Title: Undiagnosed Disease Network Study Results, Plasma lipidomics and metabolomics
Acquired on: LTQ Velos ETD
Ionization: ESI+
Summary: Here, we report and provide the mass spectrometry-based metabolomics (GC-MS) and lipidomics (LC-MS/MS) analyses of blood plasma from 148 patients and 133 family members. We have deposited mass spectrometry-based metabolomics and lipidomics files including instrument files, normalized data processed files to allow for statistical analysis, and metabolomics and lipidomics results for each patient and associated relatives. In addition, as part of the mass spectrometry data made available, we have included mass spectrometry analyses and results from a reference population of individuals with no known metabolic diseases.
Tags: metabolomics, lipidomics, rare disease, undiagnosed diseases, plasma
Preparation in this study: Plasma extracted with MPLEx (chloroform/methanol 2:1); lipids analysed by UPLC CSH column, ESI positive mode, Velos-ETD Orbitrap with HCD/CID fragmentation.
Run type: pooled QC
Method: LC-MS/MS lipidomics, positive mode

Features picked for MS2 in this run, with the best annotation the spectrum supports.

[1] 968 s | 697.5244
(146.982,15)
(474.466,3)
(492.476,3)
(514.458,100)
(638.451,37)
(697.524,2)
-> [M+Na]+ of SM 32:1;O2, C37H75N2O6P. (p = 0.97).
Fragment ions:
- m/z 146.982 C2H5NaO4P+
- m/z 514.458 C32H61NNaO2+
- m/z 638.451 C34H66NNaO6P+
- m/z 697.524 C37H75N2NaO6P+ precursor

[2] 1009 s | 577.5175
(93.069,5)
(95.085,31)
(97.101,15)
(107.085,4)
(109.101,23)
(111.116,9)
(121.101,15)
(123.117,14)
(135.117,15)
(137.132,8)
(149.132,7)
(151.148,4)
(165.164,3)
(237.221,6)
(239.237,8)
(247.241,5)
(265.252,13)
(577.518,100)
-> The ion is C37H69O4+. Class: Glycerolipids. (p = 1.00).
Fragment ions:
- m/z 93.069 C7H9+
- m/z 95.085 C7H11+
- m/z 97.101 C7H13+
- m/z 107.085 C8H11+
- m/z 109.101 C8H13+
- m/z 111.116 C8H15+
- m/z 121.101 C9H13+
- m/z 123.117 C9H15+
- m/z 135.117 C10H15+
- m/z 137.132 C10H17+
- m/z 149.132 C11H17+
- m/z 151.148 C11H19+
- m/z 165.164 C12H21+
- m/z 237.221 C16H29O+
- m/z 239.237 C16H31O+
- m/z 247.241 C18H31+
- m/z 265.252 C18H33O+
- m/z 577.518 C37H69O4+ precursor

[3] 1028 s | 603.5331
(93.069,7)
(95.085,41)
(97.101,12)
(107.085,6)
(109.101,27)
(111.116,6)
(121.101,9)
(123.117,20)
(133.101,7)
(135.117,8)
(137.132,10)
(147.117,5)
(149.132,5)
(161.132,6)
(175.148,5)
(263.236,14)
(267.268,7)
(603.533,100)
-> Likely formula C39H72O5 ([M+H-H2O]+, ion C39H71O4+). Class: Glycerolipids. (p = 0.92).
Fragment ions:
- m/z 93.069 C7H9+
- m/z 95.085 C7H11+
- m/z 97.101 C7H13+
- m/z 107.085 C8H11+
- m/z 109.101 C8H13+
- m/z 111.116 C8H15+
- m/z 121.101 C9H13+
- m/z 123.117 C9H15+
- m/z 133.101 C10H13+
- m/z 135.117 C10H15+
- m/z 137.132 C10H17+
- m/z 147.117 C11H15+
- m/z 149.132 C11H17+
- m/z 161.132 C12H17+
- m/z 175.148 C13H19+
- m/z 263.236 C18H31O+
- m/z 267.268 C18H35O+
- m/z 603.533 C39H71O4+ precursor

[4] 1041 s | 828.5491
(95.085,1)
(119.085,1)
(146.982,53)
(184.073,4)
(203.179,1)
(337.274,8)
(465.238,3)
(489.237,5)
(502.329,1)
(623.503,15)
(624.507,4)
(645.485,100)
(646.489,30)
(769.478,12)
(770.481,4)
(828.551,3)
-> Likely formula C46H80NO8P ([M+Na]+, ion C46H80NNaO8P+). Class: Glycerophospholipids. (p = 0.98).
Fragment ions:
- m/z 146.982 C2H5NaO4P+
- m/z 337.274 C21H37O3+
- m/z 623.503 C41H67O4+
- m/z 769.478 C43H71NaO8P+
- m/z 828.551 C46H80NNaO8P+ precursor

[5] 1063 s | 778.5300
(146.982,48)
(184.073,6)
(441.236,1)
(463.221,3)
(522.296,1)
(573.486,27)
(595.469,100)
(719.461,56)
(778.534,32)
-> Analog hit: PC 34:1 | [M+Na]+ | delta -4.0313 | -H4. So [M+Na]+ of C42H78NO8P. Reads as four fewer hydrogens (two more double bonds or rings). Treat the relationship as a lead only.
Fragment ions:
- m/z 146.982 C2H5NaO4P+
- m/z 463.221 C23H37NaO6P+
- m/z 522.296 C26H46NNaO6P+
- m/z 778.534 C42H78NNaO8P+ precursor

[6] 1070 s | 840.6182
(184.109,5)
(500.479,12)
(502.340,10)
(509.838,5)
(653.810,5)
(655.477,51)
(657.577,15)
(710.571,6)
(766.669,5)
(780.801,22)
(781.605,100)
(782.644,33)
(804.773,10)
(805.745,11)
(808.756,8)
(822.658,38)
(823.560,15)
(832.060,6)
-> No confident match or formula.

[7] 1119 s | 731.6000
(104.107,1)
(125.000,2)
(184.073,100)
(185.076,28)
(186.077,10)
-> SM 36:1;O2, C41H83N2O6P, [M+H]+; sphingomyelin by its class-specific fragments.
Fragment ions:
- m/z 184.073 C5H15NO4P+

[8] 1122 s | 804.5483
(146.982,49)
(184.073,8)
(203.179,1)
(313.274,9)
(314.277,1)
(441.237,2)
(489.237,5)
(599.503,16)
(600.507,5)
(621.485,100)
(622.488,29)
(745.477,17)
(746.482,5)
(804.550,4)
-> Likely formula C44H80NO8P ([M+Na]+, ion C44H80NNaO8P+). Class: Glycerophospholipids. (p = 0.94).
Fragment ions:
- m/z 146.982 C2H5NaO4P+
- m/z 313.274 C19H37O3+
- m/z 489.237 C25H39NaO6P+
- m/z 599.503 C39H67O4+
- m/z 745.477 C41H71NaO8P+
- m/z 804.550 C44H80NNaO8P+ precursor

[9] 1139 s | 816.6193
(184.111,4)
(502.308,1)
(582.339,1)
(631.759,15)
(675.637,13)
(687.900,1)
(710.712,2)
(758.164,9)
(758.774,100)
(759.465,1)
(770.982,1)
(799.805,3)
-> Not annotated.

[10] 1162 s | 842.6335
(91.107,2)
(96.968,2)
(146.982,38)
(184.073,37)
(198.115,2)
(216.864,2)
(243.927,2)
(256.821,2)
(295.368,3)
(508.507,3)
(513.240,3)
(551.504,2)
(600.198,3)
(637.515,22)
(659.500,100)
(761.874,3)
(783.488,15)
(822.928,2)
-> No annotation.

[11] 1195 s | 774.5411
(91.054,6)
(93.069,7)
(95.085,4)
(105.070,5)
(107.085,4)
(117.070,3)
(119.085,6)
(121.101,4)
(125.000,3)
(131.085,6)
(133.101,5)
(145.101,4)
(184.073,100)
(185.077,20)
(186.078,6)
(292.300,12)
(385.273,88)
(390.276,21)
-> The ion is C45H77NO7P+. Class: Glycerophospholipids. (p = 0.99).
Fragment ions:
- m/z 91.054 C7H7+
- m/z 93.069 C7H9+
- m/z 95.085 C7H11+
- m/z 105.070 C8H9+
- m/z 107.085 C8H11+
- m/z 119.085 C9H11+
- m/z 131.085 C10H11+
- m/z 133.101 C10H13+
- m/z 145.101 C11H13+
- m/z 184.073 C5H15NO4P+
- m/z 292.300 C20H38N+
- m/z 385.273 C25H37O3+
- m/z 390.276 C20H41NO4P+

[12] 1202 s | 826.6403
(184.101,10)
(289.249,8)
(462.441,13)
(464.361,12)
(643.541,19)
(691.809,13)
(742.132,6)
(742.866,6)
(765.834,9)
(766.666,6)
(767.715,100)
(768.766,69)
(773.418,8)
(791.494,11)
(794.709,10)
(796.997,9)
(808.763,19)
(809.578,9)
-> Not annotated.

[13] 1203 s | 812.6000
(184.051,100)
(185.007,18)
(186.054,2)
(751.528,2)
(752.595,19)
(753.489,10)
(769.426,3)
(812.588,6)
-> No confident match or formula.

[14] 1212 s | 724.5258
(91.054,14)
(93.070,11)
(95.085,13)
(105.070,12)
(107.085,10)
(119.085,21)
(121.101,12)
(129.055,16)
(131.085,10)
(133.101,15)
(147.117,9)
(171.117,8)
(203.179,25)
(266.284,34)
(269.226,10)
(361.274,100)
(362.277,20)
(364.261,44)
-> The ion is C41H75NO7P+. Class: Glycerophospholipids. (p = 1.00).
Fragment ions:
- m/z 91.054 C7H7+
- m/z 93.070 C7H9+
- m/z 95.085 C7H11+
- m/z 105.070 C8H9+
- m/z 107.085 C8H11+
- m/z 119.085 C9H11+
- m/z 121.101 C9H13+
- m/z 129.055 C6H9O3+
- m/z 131.085 C10H11+
- m/z 133.101 C10H13+
- m/z 147.117 C11H15+
- m/z 171.117 C13H15+
- m/z 203.179 C15H23+
- m/z 266.284 C18H36N+
- m/z 269.226 C20H29+
- m/z 361.274 C23H37O3+

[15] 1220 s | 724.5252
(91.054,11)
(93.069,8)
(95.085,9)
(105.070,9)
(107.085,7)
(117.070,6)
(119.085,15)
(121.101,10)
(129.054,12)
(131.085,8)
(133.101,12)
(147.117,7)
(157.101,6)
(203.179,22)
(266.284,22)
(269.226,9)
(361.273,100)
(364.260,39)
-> The ion is C41H75NO7P+. Class: Glycerophospholipids. (p = 1.00).
Fragment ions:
- m/z 91.054 C7H7+
- m/z 93.069 C7H9+
- m/z 95.085 C7H11+
- m/z 105.070 C8H9+
- m/z 107.085 C8H11+
- m/z 117.070 C9H9+
- m/z 119.085 C9H11+
- m/z 121.101 C9H13+
- m/z 129.054 C6H9O3+
- m/z 131.085 C10H11+
- m/z 133.101 C10H13+
- m/z 147.117 C11H15+
- m/z 157.101 C12H13+
- m/z 203.179 C15H23+
- m/z 266.284 C18H36N+
- m/z 269.226 C20H29+
- m/z 361.273 C23H37O3+
- m/z 364.260 C18H39NO4P+

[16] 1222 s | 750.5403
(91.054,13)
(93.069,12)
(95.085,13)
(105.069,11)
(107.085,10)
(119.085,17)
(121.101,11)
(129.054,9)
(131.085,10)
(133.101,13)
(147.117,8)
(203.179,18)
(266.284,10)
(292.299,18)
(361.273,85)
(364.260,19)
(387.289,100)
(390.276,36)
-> The ion is C43H77NO7P+. Class: Glycerophospholipids. (p = 1.00).
Fragment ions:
- m/z 91.054 C7H7+
- m/z 93.069 C7H9+
- m/z 95.085 C7H11+
- m/z 105.069 C8H9+
- m/z 107.085 C8H11+
- m/z 119.085 C9H11+
- m/z 121.101 C9H13+
- m/z 129.054 C6H9O3+
- m/z 131.085 C10H11+
- m/z 133.101 C10H13+
- m/z 147.117 C11H15+
- m/z 203.179 C15H23+
- m/z 266.284 C18H36N+
- m/z 292.299 C20H38N+
- m/z 361.273 C23H37O3+
- m/z 364.260 C18H39NO4P+
- m/z 387.289 C25H39O3+
- m/z 390.276 C20H41NO4P+

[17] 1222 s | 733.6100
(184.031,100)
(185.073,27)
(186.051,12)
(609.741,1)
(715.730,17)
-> No annotation.

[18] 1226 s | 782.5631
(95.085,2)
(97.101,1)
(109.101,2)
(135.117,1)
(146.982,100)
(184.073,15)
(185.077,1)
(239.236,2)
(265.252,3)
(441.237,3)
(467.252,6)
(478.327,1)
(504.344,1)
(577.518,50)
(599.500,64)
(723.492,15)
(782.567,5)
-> [M+Na]+ of PC 34:1, C42H82NO8P. (p = 0.97).
Fragment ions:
- m/z 146.982 C2H5NaO4P+
- m/z 467.252 C23H41NaO6P+
- m/z 723.492 C39H73NaO8P+
- m/z 782.567 C42H82NNaO8P+ precursor

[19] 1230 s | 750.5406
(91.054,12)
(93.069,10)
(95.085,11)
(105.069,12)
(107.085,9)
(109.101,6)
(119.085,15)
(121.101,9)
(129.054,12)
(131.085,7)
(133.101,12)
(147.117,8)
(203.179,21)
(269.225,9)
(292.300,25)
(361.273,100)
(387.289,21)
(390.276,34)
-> The ion is C43H77NO7P+. Class: Glycerophospholipids. (p = 1.00).
Fragment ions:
- m/z 91.054 C7H7+
- m/z 93.069 C7H9+
- m/z 95.085 C7H11+
- m/z 105.069 C8H9+
- m/z 107.085 C8H11+
- m/z 109.101 C8H13+
- m/z 119.085 C9H11+
- m/z 121.101 C9H13+
- m/z 129.054 C6H9O3+
- m/z 131.085 C10H11+
- m/z 133.101 C10H13+
- m/z 147.117 C11H15+
- m/z 203.179 C15H23+
- m/z 269.225 C20H29+
- m/z 292.300 C20H38N+
- m/z 361.273 C23H37O3+
- m/z 387.289 C25H39O3+
- m/z 390.276 C20H41NO4P+

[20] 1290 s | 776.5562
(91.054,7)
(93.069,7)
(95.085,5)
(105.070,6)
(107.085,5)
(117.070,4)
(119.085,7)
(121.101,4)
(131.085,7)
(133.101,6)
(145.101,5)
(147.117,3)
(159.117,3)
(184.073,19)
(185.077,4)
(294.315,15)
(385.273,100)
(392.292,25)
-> The ion is C45H79NO7P+. Class: Glycerophospholipids. (p = 1.00).
Fragment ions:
- m/z 91.054 C7H7+
- m/z 93.069 C7H9+
- m/z 95.085 C7H11+
- m/z 105.070 C8H9+
- m/z 107.085 C8H11+
- m/z 119.085 C9H11+
- m/z 131.085 C10H11+
- m/z 133.101 C10H13+
- m/z 145.101 C11H13+
- m/z 184.073 C5H15NO4P+
- m/z 294.315 C20H40N+
- m/z 385.273 C25H37O3+
- m/z 392.292 C20H43NO4P+
